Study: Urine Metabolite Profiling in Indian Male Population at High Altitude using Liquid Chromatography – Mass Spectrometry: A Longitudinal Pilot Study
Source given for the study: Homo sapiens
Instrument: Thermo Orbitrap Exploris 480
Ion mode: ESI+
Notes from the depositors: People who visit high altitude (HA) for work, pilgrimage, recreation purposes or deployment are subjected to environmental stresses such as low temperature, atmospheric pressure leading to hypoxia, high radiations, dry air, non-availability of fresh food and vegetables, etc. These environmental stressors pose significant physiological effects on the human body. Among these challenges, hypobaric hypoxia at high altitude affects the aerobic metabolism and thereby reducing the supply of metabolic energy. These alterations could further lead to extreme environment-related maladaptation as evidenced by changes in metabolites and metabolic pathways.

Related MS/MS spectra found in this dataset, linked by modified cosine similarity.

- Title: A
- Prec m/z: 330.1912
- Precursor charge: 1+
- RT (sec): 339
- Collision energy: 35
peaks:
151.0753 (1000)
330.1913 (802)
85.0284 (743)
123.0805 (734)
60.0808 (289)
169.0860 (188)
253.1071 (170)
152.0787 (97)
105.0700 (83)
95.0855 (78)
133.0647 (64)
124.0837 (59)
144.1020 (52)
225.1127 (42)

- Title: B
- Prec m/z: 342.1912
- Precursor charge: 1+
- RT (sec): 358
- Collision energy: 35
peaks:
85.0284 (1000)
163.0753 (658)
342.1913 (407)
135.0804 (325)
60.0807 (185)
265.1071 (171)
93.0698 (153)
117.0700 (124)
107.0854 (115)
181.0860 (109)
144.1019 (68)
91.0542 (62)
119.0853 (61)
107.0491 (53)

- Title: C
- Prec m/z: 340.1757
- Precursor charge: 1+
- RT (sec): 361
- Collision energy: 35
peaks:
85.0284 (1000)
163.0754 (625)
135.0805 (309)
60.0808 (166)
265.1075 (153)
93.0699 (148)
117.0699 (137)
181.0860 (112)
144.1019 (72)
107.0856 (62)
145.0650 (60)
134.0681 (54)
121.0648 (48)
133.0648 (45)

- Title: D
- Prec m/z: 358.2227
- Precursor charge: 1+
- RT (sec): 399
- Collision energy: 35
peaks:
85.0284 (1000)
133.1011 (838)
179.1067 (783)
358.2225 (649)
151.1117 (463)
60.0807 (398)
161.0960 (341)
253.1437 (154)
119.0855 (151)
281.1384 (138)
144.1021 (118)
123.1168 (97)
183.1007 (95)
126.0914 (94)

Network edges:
B vs C: delta m/z 2.0155, +H2
B vs A: delta m/z 12.0000, +C
D vs B: delta m/z 16.0315, +CH4

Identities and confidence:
B: acylcarnitine; CAR 10:3;O2; C17H27NO6; [M+H]+.
C: Ion formula C17H26NO6+; adduct and structure open.
A: Fragments are those of a acylcarnitine. Mass fits CAR 9:2;O2, C16H27NO6, as [M+H]+.
D: CAR 11:2;O2, C18H31NO6, [M+H]+; acylcarnitine by its class-specific fragments.
